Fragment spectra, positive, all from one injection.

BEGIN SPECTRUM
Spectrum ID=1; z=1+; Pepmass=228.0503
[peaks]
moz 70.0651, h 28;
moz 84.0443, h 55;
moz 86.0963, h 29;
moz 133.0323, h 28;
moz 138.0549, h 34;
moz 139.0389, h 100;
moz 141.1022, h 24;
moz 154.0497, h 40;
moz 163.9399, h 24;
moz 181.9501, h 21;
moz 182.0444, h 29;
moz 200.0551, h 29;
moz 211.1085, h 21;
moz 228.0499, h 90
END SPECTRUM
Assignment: The ion is C9H10NO6+. RT = 114 s.
Peak assignments: 228.0499 C9H10NO6+ precursor | 200.0551 C8H10NO5+ (loss of CO) | 182.0444 C8H8NO4+ (loss of CH2O2) | 154.0497 C7H8NO3+ (loss of C2H2O3) | 139.0389 C7H7O3+ (loss of C2H3NO3) | 138.0549 C7H8NO2+ (loss of C2H2O4) | 84.0443 C4H6NO+

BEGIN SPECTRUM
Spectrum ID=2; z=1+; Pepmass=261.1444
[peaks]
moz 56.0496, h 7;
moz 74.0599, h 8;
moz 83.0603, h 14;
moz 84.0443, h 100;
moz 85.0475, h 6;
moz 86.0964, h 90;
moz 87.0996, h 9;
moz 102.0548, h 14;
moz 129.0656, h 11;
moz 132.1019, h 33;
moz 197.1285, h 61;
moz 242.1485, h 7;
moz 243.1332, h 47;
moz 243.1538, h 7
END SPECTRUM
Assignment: C11H21N2O5+; most likely C11H20N2O5 as [M+H]+. No structure assigned. Likely class: Carboxylic acids and derivatives. RT = 114 s.
Peak assignments: 243.1332 C11H19N2O4+ (loss of H2O) | 197.1285 C10H17N2O2+ (loss of CH2O2 + H2O) | 132.1019 C6H14NO2+ | 129.0656 C5H9N2O2+ | 102.0548 C4H8NO2+ | 86.0964 C5H12N+ | 84.0443 C4H6NO+ | 83.0603 C4H7N2+ | 74.0599 C3H8NO+ | 56.0496 C3H6N+
Structure candidates for C11H20N2O5 [M+H]+, most likely first: glutamylisoleucine, CCC(C)C(NC(=O)C(N)CCC(=O)O)C(=O)O 0.43 | Glu-Leu, CC(C)CC(NC(=O)C(N)CCC(=O)O)C(=O)O 0.03 | gamma-Glu-Ile, CCC(C)C(NC(=O)CCC(N)C(=O)O)C(=O)O 0.03 | something else 0.51

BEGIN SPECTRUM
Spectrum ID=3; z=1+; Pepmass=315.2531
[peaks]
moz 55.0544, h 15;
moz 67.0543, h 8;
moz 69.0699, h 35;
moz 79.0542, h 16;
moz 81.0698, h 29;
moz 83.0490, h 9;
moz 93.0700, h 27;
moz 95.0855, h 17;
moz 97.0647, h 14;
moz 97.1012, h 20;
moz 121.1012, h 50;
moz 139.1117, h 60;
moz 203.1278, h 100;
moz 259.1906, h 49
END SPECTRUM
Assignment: [M+H]+, C18H34O4, CCCCOC(=O)CCCCCCCCC(=O)OCCCC, Dibutyl sebacate [level 2]. (Lipids and lipid-like molecules > Fatty Acyls). RT = 115 s.
Peak assignments: 259.1906 C14H27O4+ from *OC(=O)CCCCCCCCC(=O)OCCCC | 203.1278 C10H19O4+ | 139.1117 C9H15O+ | 121.1012 C9H13+ | 97.1012 C7H13+ | 97.0647 C6H9O+ | 95.0855 C7H11+ | 93.0700 C7H9+ | 83.0490 C5H7O+ | 81.0698 C6H9+ | 79.0542 C6H7+ | 69.0699 C5H9+ | 67.0543 C5H7+ | 55.0544 C4H7+

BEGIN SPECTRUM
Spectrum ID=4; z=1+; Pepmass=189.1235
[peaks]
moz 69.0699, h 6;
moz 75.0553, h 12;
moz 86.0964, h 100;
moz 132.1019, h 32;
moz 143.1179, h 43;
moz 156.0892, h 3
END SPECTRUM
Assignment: C8H17N2O3+; most likely C8H16N2O3 as [M+H]+. No structure assigned. Likely class: Carboxylic acids and derivatives. RT = 115 s.
Peak assignments: 143.1179 C7H15N2O+ (loss of CH2O2) | 132.1019 C6H14NO2+ (loss of C2H3NO) | 86.0964 C5H12N+ | 75.0553 C2H7N2O+ | 69.0699 C5H9+
Structure candidates for C8H16N2O3 [M+H]+, most likely first: Gly-Ile, CCC(C)C(NC(=O)CN)C(=O)O 0.16 | Gly-Leu, CC(C)CC(NC(=O)CN)C(=O)O 0.12 | something else 0.72

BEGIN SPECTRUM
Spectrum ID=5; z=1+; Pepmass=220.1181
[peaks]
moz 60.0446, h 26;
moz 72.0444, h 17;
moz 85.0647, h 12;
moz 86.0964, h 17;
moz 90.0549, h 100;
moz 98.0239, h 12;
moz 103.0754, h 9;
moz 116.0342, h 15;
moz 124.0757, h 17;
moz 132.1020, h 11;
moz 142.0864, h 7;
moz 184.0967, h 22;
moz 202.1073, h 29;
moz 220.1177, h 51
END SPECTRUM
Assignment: [M+H]+ of pantothenic acid (C9H17NO5); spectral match. CC(C)(CO)C(O)C(=O)NCCC(=O)O. Compound class: Organooxygen compounds. RT = 115 s.
Peak assignments: 220.1177 C9H18NO5+ precursor | 202.1073 C9H16NO4+ (loss of H2O) | 184.0967 C9H14NO3+ (loss of 2 H2O) | 142.0864 C7H12NO2+ (loss of C2H6O3) | 124.0757 C7H10NO+ (loss of C2H8O4) | 116.0342 C4H6NO3+ from *C(=O)NCCC(=O)O | 103.0754 C5H11O2+ from *C(O)C(C)(C)CO | 98.0239 C4H4NO2+ | 90.0549 C3H8NO2+ | 86.0964 C5H12N+ | 85.0647 C5H9O+ | 72.0444 C3H6NO+

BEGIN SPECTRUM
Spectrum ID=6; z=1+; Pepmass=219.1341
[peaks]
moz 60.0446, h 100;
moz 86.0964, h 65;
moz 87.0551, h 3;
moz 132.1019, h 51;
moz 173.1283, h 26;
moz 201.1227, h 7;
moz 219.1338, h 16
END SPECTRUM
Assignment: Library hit: Serylleucine; C9H18N2O4; [M+H]+; CC(C)CC(NC(=O)C(N)CO)C(=O)O. Isomers are not excluded. Belongs to Carboxylic acids and derivatives. RT = 115 s.
Peak assignments: 219.1338 C9H19N2O4+ precursor | 201.1227 C9H17N2O3+ (loss of H2O) | 173.1283 C8H17N2O2+ (loss of CH2O2) | 132.1019 C6H14NO2+ (loss of C3H5NO2) | 87.0551 C3H7N2O+ | 86.0964 C5H12N+ | 60.0446 C2H6NO+

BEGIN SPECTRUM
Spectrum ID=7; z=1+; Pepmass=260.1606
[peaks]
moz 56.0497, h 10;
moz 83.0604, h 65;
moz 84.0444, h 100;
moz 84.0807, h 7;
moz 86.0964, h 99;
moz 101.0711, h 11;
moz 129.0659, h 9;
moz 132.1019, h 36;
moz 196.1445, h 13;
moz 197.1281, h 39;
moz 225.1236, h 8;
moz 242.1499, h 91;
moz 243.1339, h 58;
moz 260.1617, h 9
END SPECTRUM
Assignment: C11H22N3O4+; most likely C11H21N3O4 as [M+H]+. No structure assigned. Likely class: Carboxylic acids and derivatives. RT = 116 s.
Peak assignments: 260.1617 C11H22N3O4+ precursor | 243.1339 C11H19N2O4+ (loss of NH3) | 242.1499 C11H20N3O3+ (loss of H2O) | 225.1236 C11H17N2O3+ (loss of H2O + NH3) | 197.1281 C10H17N2O2+ (loss of CH5NO2) | 196.1445 C10H18N3O+ (loss of CH2O2 + H2O) | 132.1019 C6H14NO2+ | 129.0659 C5H9N2O2+ | 101.0711 C4H9N2O+ | 86.0964 C5H12N+ | 84.0807 C5H10N+ | 84.0444 C4H6NO+ | 83.0604 C4H7N2+ | 56.0497 C3H6N+
Structure candidates for C11H21N3O4 [M+H]+, most likely first: Gln-Ile, CCC(C)C(NC(=O)C(N)CCC(N)=O)C(=O)O 0.10 | Gln-Leu, CC(C)CC(NC(=O)C(N)CCC(N)=O)C(=O)O 0.06 | something else 0.84

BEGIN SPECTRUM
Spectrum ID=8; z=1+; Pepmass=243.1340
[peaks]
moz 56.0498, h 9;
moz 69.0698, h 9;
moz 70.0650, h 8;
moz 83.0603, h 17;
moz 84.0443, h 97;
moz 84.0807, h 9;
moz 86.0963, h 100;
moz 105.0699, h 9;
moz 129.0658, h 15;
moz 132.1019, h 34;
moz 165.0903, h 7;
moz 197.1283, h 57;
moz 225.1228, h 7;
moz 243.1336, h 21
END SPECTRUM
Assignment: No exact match. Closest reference: Pyroglutamylvaline, CC(C)C(NC(=O)C1CCC(=O)N1)C(=O)O ([M+H]+ 229.1183), shifted by +14.0157 (+CH2). (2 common, 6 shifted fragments) Ion C11H19N2O4+, neutral C11H18N2O4. Reads as one more CH2 (methylated form or homolog). The link is tentative. Possibly an in-source product of scan 2. RT = 116 s.
Peak assignments: 243.1336 C11H19N2O4+ precursor | 225.1228 C11H17N2O3+ (loss of H2O) | 197.1283 C10H17N2O2+ (loss of CH2O2) | 132.1019 C6H14NO2+ | 129.0658 C5H9N2O2+ | 86.0963 C5H12N+ | 84.0807 C5H10N+ | 84.0443 C4H6NO+ | 70.0650 C4H8N+ | 69.0698 C5H9+ | 56.0498 C3H6N+

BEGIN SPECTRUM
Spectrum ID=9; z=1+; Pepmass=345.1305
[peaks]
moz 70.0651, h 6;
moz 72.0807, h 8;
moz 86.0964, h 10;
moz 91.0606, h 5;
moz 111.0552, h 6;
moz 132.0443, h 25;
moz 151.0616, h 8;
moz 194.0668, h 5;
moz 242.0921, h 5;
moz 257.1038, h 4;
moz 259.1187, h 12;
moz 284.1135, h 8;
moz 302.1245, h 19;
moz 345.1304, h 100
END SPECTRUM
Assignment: The ion is C15H17N6O4+. Possibly formed in the source. RT = 116 s.
Peak assignments: 345.1304 C15H17N6O4+ precursor | 302.1245 C14H16N5O3+ (loss of HNCO) | 284.1135 C14H14N5O2+ (loss of CH3NO2) | 259.1187 C13H15N4O2+ (loss of C2H2N2O2) | 257.1038 C13H13N4O2+ (loss of C2H4N2O2) | 242.0921 C13H12N3O2+ | 194.0668 C7H8N5O2+ | 151.0616 C6H7N4O+ | 132.0443 C8H6NO+ | 111.0552 C5H7N2O+ | 86.0964 C5H12N+ | 72.0807 C4H10N+ | 70.0651 C4H8N+

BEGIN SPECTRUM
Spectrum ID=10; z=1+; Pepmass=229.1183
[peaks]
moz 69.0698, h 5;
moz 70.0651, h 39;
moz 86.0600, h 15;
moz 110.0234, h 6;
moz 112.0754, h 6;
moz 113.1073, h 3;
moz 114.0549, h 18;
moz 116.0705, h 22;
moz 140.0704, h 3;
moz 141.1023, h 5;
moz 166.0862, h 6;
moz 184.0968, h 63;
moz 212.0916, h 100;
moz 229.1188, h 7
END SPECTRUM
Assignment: The ion is C10H17N2O4+. Likely class: Carboxylic acids and derivatives. RT = 117 s.
Peak assignments: 229.1188 C10H17N2O4+ precursor | 212.0916 C10H14NO4+ (loss of NH3) | 184.0968 C9H14NO3+ (loss of CH3NO) | 166.0862 C9H12NO2+ (loss of CH5NO2) | 141.1023 C7H13N2O+ (loss of C3H4O3) | 116.0705 C5H10NO2+ | 114.0549 C5H8NO2+ | 112.0754 C6H10NO+ | 110.0234 C5H4NO2+ | 86.0600 C4H8NO+ | 70.0651 C4H8N+ | 69.0698 C5H9+

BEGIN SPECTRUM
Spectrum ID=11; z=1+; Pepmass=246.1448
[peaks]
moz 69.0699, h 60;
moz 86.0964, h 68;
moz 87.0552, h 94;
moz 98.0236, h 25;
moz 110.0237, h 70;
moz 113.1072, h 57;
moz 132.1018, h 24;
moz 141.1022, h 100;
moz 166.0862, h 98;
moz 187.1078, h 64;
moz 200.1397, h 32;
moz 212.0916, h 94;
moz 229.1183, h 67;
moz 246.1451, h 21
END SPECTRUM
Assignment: C10H20N3O4+; most likely C10H19N3O4 as [M+H]+. No structure assigned. Likely class: Carboxylic acids and derivatives. RT = 117 s.
Peak assignments: 246.1451 C10H20N3O4+ precursor | 229.1183 C10H17N2O4+ (loss of NH3) | 200.1397 C9H18N3O2+ (loss of CH2O2) | 187.1078 C8H15N2O3+ (loss of C2H5NO) | 166.0862 C9H12NO2+ (loss of CH8N2O2) | 141.1022 C7H13N2O+ | 132.1018 C6H14NO2+ | 113.1072 C6H13N2+ | 110.0237 C5H4NO2+ | 98.0236 C4H4NO2+ | 87.0552 C3H7N2O+ | 86.0964 C5H12N+ | 69.0699 C5H9+
Structure candidates for C10H19N3O4 [M+H]+, most likely first: Asparaginyl-Isoleucine, CCC(C)C(NC(=O)C(N)CC(N)=O)C(=O)O 0.18 | Asn-Leu, CC(C)CC(NC(=O)C(N)CC(N)=O)C(=O)O 0.04 | something else 0.78

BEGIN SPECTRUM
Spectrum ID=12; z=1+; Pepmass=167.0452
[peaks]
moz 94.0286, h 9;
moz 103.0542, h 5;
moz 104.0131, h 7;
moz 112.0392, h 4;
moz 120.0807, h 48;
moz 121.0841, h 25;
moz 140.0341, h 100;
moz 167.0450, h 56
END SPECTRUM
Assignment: C7H7N2O3+; most likely C7H6N2O3 as [M+H]+. No structure assigned. Likely class: Pyridines and derivatives. RT = 117 s.
Peak assignments: 167.0450 C7H7N2O3+ precursor | 140.0341 C6H6NO3+ (loss of HCN) | 94.0286 C5H4NO+ (loss of C2H3NO2)
Structure candidates for C7H6N2O3 [M+H]+, most likely first: 6-carbamoylpyridine-2-carboxylic acid, NC(=O)c1cccc(C(=O)O)n1 0.14 | 2-carbamoylpyridine-4-carboxylic acid, NC(=O)c1cc(C(=O)O)ccn1 0.05 | something else 0.81

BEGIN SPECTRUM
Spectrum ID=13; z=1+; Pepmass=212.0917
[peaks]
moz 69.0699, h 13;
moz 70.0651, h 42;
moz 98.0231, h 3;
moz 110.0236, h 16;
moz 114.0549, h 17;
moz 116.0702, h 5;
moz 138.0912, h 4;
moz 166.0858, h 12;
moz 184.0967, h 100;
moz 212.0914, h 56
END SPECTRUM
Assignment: The ion is C10H14NO4+. Likely class: Carboxylic acids and derivatives. RT = 118 s.
Peak assignments: 212.0914 C10H14NO4+ precursor | 184.0967 C9H14NO3+ (loss of CO) | 166.0858 C9H12NO2+ (loss of CH2O2) | 116.0702 C5H10NO2+ (loss of C5H4O2) | 114.0549 C5H8NO2+ (loss of C5H6O2) | 110.0236 C5H4NO2+ | 70.0651 C4H8N+ | 69.0699 C5H9+

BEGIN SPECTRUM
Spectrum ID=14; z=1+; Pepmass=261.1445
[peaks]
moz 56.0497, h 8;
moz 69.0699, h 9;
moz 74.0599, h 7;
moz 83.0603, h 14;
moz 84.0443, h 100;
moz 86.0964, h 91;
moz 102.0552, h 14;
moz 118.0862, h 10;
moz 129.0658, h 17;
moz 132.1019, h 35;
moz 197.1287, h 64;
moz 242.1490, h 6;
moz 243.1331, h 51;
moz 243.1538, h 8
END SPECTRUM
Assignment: C11H21N2O5+; most likely C11H20N2O5 as [M+H]+. No structure assigned. Likely class: Carboxylic acids and derivatives. RT = 118 s.
Peak assignments: 243.1331 C11H19N2O4+ (loss of H2O) | 197.1287 C10H17N2O2+ (loss of CH2O2 + H2O) | 132.1019 C6H14NO2+ | 129.0658 C5H9N2O2+ | 118.0862 C5H12NO2+ | 102.0552 C4H8NO2+ | 86.0964 C5H12N+ | 84.0443 C4H6NO+ | 83.0603 C4H7N2+ | 74.0599 C3H8NO+ | 69.0699 C5H9+ | 56.0497 C3H6N+
Structure candidates for C11H20N2O5 [M+H]+, most likely first: glutamylisoleucine, CCC(C)C(NC(=O)C(N)CCC(=O)O)C(=O)O 0.43 | Glu-Leu, CC(C)CC(NC(=O)C(N)CCC(=O)O)C(=O)O 0.03 | gamma-Glu-Ile, CCC(C)C(NC(=O)CCC(N)C(=O)O)C(=O)O 0.03 | something else 0.51

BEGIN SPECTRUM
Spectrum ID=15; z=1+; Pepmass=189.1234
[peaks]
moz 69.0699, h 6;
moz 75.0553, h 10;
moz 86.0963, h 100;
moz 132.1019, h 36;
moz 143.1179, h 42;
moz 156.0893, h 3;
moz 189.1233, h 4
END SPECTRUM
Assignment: C8H17N2O3+; most likely C8H16N2O3 as [M+H]+. No structure assigned. Likely class: Carboxylic acids and derivatives. RT = 119 s.
Peak assignments: 189.1233 C8H17N2O3+ precursor | 143.1179 C7H15N2O+ (loss of CH2O2) | 132.1019 C6H14NO2+ (loss of C2H3NO) | 86.0963 C5H12N+ | 75.0553 C2H7N2O+ | 69.0699 C5H9+
Structure candidates for C8H16N2O3 [M+H]+, most likely first: Gly-Ile, CCC(C)C(NC(=O)CN)C(=O)O 0.16 | Gly-Leu, CC(C)CC(NC(=O)CN)C(=O)O 0.12 | something else 0.72

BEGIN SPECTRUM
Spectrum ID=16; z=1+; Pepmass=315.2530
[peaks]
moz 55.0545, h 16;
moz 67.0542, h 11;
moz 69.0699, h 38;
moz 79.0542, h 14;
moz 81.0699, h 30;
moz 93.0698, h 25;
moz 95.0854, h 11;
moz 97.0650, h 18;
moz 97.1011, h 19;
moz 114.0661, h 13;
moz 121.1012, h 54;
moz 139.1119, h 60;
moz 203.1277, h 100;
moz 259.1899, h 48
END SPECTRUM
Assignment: [M+H]+, C18H34O4, CCCCOC(=O)CCCCCCCCC(=O)OCCCC, Dibutyl sebacate [level 2]. (Lipids and lipid-like molecules > Fatty Acyls). RT = 119 s.
Peak assignments: 259.1899 C14H27O4+ from *OC(=O)CCCCCCCCC(=O)OCCCC | 203.1277 C10H19O4+ | 139.1119 C9H15O+ | 121.1012 C9H13+ | 97.1011 C7H13+ | 97.0650 C6H9O+ | 95.0854 C7H11+ | 93.0698 C7H9+ | 81.0699 C6H9+ | 79.0542 C6H7+ | 69.0699 C5H9+ | 67.0542 C5H7+ | 55.0545 C4H7+

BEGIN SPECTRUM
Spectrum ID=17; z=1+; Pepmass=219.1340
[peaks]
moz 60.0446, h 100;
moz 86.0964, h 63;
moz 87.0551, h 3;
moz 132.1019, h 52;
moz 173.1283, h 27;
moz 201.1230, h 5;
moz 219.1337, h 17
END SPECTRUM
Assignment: [M+H]+ of Serylleucine (C9H18N2O4); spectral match. C(N)(CO)C(=O)NC(CC(C)C)C(=O)O Stereochemistry is not determined. Compound class: Carboxylic acids and derivatives. RT = 119 s.
Peak assignments: 219.1337 C9H19N2O4+ precursor | 201.1230 C9H17N2O3+ (loss of H2O) | 173.1283 C8H17N2O2+ (loss of CH2O2) | 132.1019 C6H14NO2+ (loss of C3H5NO2) | 87.0551 C3H7N2O+ | 86.0964 C5H12N+ | 60.0446 C2H6NO+

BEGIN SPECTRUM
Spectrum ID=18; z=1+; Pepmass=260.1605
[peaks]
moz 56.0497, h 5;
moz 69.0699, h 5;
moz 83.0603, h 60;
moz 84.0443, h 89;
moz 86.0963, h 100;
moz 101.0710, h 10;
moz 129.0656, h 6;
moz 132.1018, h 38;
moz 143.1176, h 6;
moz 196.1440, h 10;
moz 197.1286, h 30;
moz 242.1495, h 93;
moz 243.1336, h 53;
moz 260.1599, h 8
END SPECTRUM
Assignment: Level 3: related to the [M+H]+ ion of gamma-Glutamylleucine, CC(C)CC(N=C(O)CCC(N)C(=O)O)C(=O)O, with +HN -O (-0.9840 Da). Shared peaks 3, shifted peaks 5. Likely C11H21N3O4, observed as [M+H]+. The link is tentative. RT = 119 s.
Peak assignments: 260.1599 C11H22N3O4+ precursor | 243.1336 C11H19N2O4+ (loss of NH3) | 242.1495 C11H20N3O3+ (loss of H2O) | 197.1286 C10H17N2O2+ (loss of CH5NO2) | 132.1018 C6H14NO2+ | 129.0656 C5H9N2O2+ | 101.0710 C4H9N2O+ | 86.0963 C5H12N+ | 84.0443 C4H6NO+ | 83.0603 C4H7N2+ | 56.0497 C3H6N+

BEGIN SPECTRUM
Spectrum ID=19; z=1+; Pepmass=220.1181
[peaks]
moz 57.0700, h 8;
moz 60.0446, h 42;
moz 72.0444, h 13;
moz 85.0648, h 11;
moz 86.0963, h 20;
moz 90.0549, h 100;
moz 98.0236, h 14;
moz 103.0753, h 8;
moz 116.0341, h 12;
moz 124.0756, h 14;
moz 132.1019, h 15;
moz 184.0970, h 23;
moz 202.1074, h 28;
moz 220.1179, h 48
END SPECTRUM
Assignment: Formula C9H17NO5, ion [M+H]+. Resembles pantothenic acid (CC(C)(CO)C(O)C(=O)NCCC(=O)O) but not peak for peak; possibly an isomer. Compound class: Organic oxygen compounds > Organooxygen compounds. RT = 120 s.
Peak assignments: 220.1179 C9H18NO5+ precursor | 202.1074 C9H16NO4+ (loss of H2O) | 184.0970 C9H14NO3+ (loss of 2 H2O) | 124.0756 C7H10NO+ (loss of C2H8O4) | 116.0341 C4H6NO3+ | 103.0753 C5H11O2+ | 98.0236 C4H4NO2+ | 90.0549 C3H8NO2+ | 86.0963 C5H12N+ | 85.0648 C5H9O+ | 72.0444 C3H6NO+ | 57.0700 C4H9+

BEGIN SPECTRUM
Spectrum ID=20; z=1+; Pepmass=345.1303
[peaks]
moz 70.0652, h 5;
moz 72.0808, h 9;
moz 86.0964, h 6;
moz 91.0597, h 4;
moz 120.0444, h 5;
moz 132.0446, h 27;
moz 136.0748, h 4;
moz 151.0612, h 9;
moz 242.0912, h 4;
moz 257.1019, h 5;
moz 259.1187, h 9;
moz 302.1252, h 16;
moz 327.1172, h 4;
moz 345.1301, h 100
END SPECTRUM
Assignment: The ion is C15H17N6O4+. Possibly formed in the source. RT = 120 s.
Peak assignments: 345.1301 C15H17N6O4+ precursor | 302.1252 C14H16N5O3+ (loss of HNCO) | 259.1187 C13H15N4O2+ (loss of C2H2N2O2) | 242.0912 C11H10N6O+• | 151.0612 C6H7N4O+ | 136.0748 C8H10NO+ | 132.0446 C8H6NO+ | 120.0444 C7H6NO+ | 86.0964 C5H12N+ | 72.0808 C4H10N+ | 70.0652 C4H8N+

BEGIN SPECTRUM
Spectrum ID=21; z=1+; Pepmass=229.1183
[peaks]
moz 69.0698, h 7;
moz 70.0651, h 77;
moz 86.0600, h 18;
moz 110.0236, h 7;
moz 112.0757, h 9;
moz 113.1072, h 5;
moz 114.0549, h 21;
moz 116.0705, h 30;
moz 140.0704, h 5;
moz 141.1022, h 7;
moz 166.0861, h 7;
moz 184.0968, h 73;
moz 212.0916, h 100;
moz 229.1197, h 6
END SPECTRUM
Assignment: The ion is C10H17N2O4+. Likely class: Carboxylic acids and derivatives. RT = 121 s.
Peak assignments: 229.1197 C10H17N2O4+ precursor | 212.0916 C10H14NO4+ (loss of NH3) | 184.0968 C9H14NO3+ (loss of CH3NO) | 166.0861 C9H12NO2+ (loss of CH5NO2) | 141.1022 C7H13N2O+ (loss of C3H4O3) | 140.0704 C7H10NO2+ (loss of C3H7NO2) | 116.0705 C5H10NO2+ | 114.0549 C5H8NO2+ | 113.1072 C6H13N2+ | 112.0757 C6H10NO+ | 110.0236 C5H4NO2+ | 86.0600 C4H8NO+ | 70.0651 C4H8N+ | 69.0698 C5H9+

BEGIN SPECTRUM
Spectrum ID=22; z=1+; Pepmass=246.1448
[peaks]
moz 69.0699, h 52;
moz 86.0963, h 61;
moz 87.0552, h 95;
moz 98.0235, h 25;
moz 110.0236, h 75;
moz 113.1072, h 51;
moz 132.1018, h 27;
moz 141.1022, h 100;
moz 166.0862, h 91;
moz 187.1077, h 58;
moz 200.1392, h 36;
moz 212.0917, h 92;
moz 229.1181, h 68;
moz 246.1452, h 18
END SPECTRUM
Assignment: C10H20N3O4+; most likely C10H19N3O4 as [M+H]+. No structure assigned. Likely class: Carboxylic acids and derivatives. RT = 121 s.
Peak assignments: 246.1452 C10H20N3O4+ precursor | 229.1181 C10H17N2O4+ (loss of NH3) | 200.1392 C9H18N3O2+ (loss of CH2O2) | 187.1077 C8H15N2O3+ (loss of C2H5NO) | 166.0862 C9H12NO2+ (loss of CH8N2O2) | 141.1022 C7H13N2O+ | 132.1018 C6H14NO2+ | 113.1072 C6H13N2+ | 110.0236 C5H4NO2+ | 98.0235 C4H4NO2+ | 87.0552 C3H7N2O+ | 86.0963 C5H12N+ | 69.0699 C5H9+
Structure candidates for C10H19N3O4 [M+H]+, most likely first: Asparaginyl-Isoleucine, CCC(C)C(NC(=O)C(N)CC(N)=O)C(=O)O 0.18 | Asn-Leu, CC(C)CC(NC(=O)C(N)CC(N)=O)C(=O)O 0.04 | something else 0.78

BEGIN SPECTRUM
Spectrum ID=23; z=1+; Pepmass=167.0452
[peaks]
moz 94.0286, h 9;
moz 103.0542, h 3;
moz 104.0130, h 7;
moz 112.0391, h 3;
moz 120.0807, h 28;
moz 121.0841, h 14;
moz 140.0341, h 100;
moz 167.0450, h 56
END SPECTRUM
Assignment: C7H7N2O3+; most likely C7H6N2O3 as [M+H]+. No structure assigned. Likely class: Pyridines and derivatives. RT = 121 s.
Peak assignments: 167.0450 C7H7N2O3+ precursor | 140.0341 C6H6NO3+ (loss of HCN) | 94.0286 C5H4NO+ (loss of C2H3NO2)
Structure candidates for C7H6N2O3 [M+H]+, most likely first: 6-carbamoylpyridine-2-carboxylic acid, NC(=O)c1cccc(C(=O)O)n1 0.14 | 2-carbamoylpyridine-4-carboxylic acid, NC(=O)c1cc(C(=O)O)ccn1 0.05 | something else 0.81

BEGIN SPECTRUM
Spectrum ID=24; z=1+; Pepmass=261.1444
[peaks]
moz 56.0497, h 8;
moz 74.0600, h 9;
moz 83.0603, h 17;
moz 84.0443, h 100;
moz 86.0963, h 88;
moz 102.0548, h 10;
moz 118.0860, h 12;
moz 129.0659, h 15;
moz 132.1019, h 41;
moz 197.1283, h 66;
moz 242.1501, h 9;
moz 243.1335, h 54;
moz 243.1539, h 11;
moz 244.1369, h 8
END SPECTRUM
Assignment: C11H21N2O5+; most likely C11H20N2O5 as [M+H]+. No structure assigned. Likely class: Carboxylic acids and derivatives. RT = 122 s.
Peak assignments: 243.1335 C11H19N2O4+ (loss of H2O) | 197.1283 C10H17N2O2+ (loss of CH2O2 + H2O) | 132.1019 C6H14NO2+ | 129.0659 C5H9N2O2+ | 118.0860 C5H12NO2+ | 102.0548 C4H8NO2+ | 86.0963 C5H12N+ | 84.0443 C4H6NO+ | 83.0603 C4H7N2+ | 74.0600 C3H8NO+ | 56.0497 C3H6N+
Structure candidates for C11H20N2O5 [M+H]+, most likely first: glutamylisoleucine, CCC(C)C(NC(=O)C(N)CCC(=O)O)C(=O)O 0.43 | Glu-Leu, CC(C)CC(NC(=O)C(N)CCC(=O)O)C(=O)O 0.03 | gamma-Glu-Ile, CCC(C)C(NC(=O)CCC(N)C(=O)O)C(=O)O 0.03 | something else 0.51

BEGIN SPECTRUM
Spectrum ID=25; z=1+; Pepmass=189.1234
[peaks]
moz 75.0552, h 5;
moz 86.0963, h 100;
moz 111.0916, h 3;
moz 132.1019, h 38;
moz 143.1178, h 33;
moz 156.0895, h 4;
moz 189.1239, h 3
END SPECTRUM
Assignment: C8H17N2O3+; most likely C8H16N2O3 as [M+H]+. No structure assigned. Likely class: Carboxylic acids and derivatives. RT = 122 s.
Peak assignments: 189.1239 C8H17N2O3+ precursor | 143.1178 C7H15N2O+ (loss of CH2O2) | 132.1019 C6H14NO2+ (loss of C2H3NO) | 86.0963 C5H12N+ | 75.0552 C2H7N2O+
Structure candidates for C8H16N2O3 [M+H]+, most likely first: Gly-Ile, CCC(C)C(NC(=O)CN)C(=O)O 0.16 | Gly-Leu, CC(C)CC(NC(=O)CN)C(=O)O 0.12 | something else 0.72

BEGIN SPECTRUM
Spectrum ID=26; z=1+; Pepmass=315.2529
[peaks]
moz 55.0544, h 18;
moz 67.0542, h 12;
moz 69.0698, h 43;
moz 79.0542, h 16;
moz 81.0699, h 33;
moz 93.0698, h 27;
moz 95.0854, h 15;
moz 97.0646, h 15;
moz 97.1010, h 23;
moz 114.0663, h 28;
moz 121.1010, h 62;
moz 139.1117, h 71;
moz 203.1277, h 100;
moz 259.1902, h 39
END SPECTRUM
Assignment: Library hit: Dibutyl sebacate; C18H34O4; [M+H]+; CCCCOC(=O)CCCCCCCCC(=O)OCCCC. (Lipids and lipid-like molecules > Fatty Acyls). RT = 122 s.
Peak assignments: 259.1902 C14H27O4+ from *OC(=O)CCCCCCCCC(=O)OCCCC | 203.1277 C10H19O4+ | 139.1117 C9H15O+ | 121.1010 C9H13+ | 97.1010 C7H13+ | 97.0646 C6H9O+ | 95.0854 C7H11+ | 93.0698 C7H9+ | 81.0699 C6H9+ | 79.0542 C6H7+ | 69.0698 C5H9+ | 67.0542 C5H7+ | 55.0544 C4H7+

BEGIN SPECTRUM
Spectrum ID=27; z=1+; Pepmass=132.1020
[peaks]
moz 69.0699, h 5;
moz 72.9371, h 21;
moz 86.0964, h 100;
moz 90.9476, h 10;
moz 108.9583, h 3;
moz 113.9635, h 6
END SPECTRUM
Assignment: The ion is C6H14NO2+. Likely class: Carboxylic acids and derivatives. Possibly formed in the source. RT = 123 s.
Peak assignments: 86.0964 C5H12N+ (loss of CH2O2) | 69.0699 C5H9+ (loss of CH5NO2)

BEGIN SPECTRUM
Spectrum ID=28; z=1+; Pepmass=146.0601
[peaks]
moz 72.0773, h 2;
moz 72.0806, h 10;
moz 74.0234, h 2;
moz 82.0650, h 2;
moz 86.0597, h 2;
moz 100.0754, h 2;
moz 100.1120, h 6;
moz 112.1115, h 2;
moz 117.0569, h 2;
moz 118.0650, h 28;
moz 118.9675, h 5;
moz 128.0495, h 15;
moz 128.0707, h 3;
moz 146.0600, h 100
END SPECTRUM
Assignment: The ion is C9H8NO+. RT = 123 s.
Peak assignments: 146.0600 C9H8NO+ precursor | 128.0495 C9H6N+ (loss of H2O) | 118.0650 C8H8N+ (loss of CO)

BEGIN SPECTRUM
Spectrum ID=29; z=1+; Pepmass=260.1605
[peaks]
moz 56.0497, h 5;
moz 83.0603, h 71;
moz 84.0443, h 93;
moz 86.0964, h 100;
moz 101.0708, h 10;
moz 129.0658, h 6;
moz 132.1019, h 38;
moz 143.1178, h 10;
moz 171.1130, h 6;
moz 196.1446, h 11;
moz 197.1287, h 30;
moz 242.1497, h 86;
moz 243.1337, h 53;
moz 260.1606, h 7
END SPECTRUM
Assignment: C11H22N3O4+; most likely C11H21N3O4 as [M+H]+. No structure assigned. Likely class: Carboxylic acids and derivatives. RT = 123 s.
Peak assignments: 260.1606 C11H22N3O4+ precursor | 243.1337 C11H19N2O4+ (loss of NH3) | 242.1497 C11H20N3O3+ (loss of H2O) | 197.1287 C10H17N2O2+ (loss of CH5NO2) | 196.1446 C10H18N3O+ (loss of CH2O2 + H2O) | 171.1130 C8H15N2O2+ (loss of C3H7NO2) | 143.1178 C7H15N2O+ | 132.1019 C6H14NO2+ | 129.0658 C5H9N2O2+ | 101.0708 C4H9N2O+ | 86.0964 C5H12N+ | 84.0443 C4H6NO+ | 83.0603 C4H7N2+ | 56.0497 C3H6N+
Structure candidates for C11H21N3O4 [M+H]+, most likely first: Gln-Ile, CCC(C)C(NC(=O)C(N)CCC(N)=O)C(=O)O 0.10 | Gln-Leu, CC(C)CC(NC(=O)C(N)CCC(N)=O)C(=O)O 0.06 | something else 0.84

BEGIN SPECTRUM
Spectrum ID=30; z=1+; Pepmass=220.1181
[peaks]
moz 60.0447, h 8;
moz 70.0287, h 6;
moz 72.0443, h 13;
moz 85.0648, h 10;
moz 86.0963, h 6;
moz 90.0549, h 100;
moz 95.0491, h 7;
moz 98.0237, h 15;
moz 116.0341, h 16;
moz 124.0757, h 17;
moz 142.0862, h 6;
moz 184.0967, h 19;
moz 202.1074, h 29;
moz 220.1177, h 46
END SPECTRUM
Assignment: C9H17NO5, seen as [M+H]+. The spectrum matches pantothenic acid, CC(C)(CO)C(O)C(=O)NCCC(=O)O (MSI level 2). Compound class: Organooxygen compounds. RT = 123 s.
Peak assignments: 220.1177 C9H18NO5+ precursor | 202.1074 C9H16NO4+ (loss of H2O) | 184.0967 C9H14NO3+ (loss of 2 H2O) | 142.0862 C7H12NO2+ (loss of C2H6O3) | 124.0757 C7H10NO+ (loss of C2H8O4) | 116.0341 C4H6NO3+ from *C(=O)NCCC(=O)O | 98.0237 C4H4NO2+ | 95.0491 C6H7O+ | 90.0549 C3H8NO2+ | 86.0963 C5H12N+ | 85.0648 C5H9O+ | 72.0443 C3H6NO+ | 70.0287 C3H4NO+

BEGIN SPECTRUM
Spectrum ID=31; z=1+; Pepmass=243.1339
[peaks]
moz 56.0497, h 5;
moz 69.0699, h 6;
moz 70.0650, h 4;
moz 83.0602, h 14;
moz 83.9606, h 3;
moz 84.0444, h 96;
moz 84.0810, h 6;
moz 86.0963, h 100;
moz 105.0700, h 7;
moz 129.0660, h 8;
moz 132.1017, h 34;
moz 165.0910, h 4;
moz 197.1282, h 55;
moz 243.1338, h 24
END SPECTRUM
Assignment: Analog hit: Pyroglutamylvaline | CC(C)C(NC(=O)C1CCC(=O)N1)C(=O)O | [M+H]+ | delta +14.0157 | +CH2. 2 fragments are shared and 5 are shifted. So [M+H]+ of C11H18N2O4. Likely change: one more CH2 (methylated form or homolog). The link is tentative. Co-elutes with scan 29, which gives this ion as a fragment: possibly formed in the source. RT = 123 s.
Peak assignments: 243.1338 C11H19N2O4+ precursor | 197.1282 C10H17N2O2+ (loss of CH2O2) | 132.1017 C6H14NO2+ | 129.0660 C5H9N2O2+ | 86.0963 C5H12N+ | 84.0810 C5H10N+ | 84.0444 C4H6NO+ | 70.0650 C4H8N+ | 69.0699 C5H9+ | 56.0497 C3H6N+

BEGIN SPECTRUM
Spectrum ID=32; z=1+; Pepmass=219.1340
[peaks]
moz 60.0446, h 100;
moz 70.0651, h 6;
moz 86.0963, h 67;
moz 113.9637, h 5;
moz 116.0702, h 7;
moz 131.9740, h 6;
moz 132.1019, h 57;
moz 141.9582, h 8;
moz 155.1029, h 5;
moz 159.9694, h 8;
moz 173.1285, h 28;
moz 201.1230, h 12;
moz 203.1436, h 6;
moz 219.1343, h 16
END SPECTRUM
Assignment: Neutral formula C9H18N2O4 ([M+H]+); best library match Serylleucine, SMILES O=C(NC(CC(C)C)C(=O)O)C(N)CO. Isomers are not excluded. Belongs to Carboxylic acids and derivatives. RT = 123 s.
Peak assignments: 219.1343 C9H19N2O4+ precursor | 201.1230 C9H17N2O3+ (loss of H2O) | 173.1285 C8H17N2O2+ (loss of CH2O2) | 132.1019 C6H14NO2+ (loss of C3H5NO2) | 86.0963 C5H12N+ | 70.0651 C4H8N+ | 60.0446 C2H6NO+

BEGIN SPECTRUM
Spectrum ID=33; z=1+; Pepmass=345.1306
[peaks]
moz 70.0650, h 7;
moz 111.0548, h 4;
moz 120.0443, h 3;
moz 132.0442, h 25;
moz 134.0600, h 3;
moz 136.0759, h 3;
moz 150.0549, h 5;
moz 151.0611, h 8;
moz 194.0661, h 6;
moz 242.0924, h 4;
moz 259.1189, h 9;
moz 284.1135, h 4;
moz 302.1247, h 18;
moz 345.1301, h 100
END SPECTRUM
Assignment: The ion is C15H17N6O4+. Possibly formed in the source. RT = 124 s.
Peak assignments: 345.1301 C15H17N6O4+ precursor | 302.1247 C14H16N5O3+ (loss of HNCO) | 284.1135 C14H14N5O2+ (loss of CH3NO2) | 259.1189 C13H15N4O2+ (loss of C2H2N2O2) | 242.0924 C13H12N3O2+ | 194.0661 C7H8N5O2+ | 151.0611 C6H7N4O+ | 150.0549 C8H8NO2+ | 136.0759 C8H10NO+ | 134.0600 C8H8NO+ | 132.0442 C8H6NO+ | 120.0443 C7H6NO+ | 111.0548 C5H7N2O+ | 70.0650 C4H8N+

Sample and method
Organism or sample type: Mus musculus
Instrument: Q Exactive
Genotype: heterozygous Baat knockout
Extract: 70% methanol
Material: feces
Study: BAAT knockout mouse metabolome
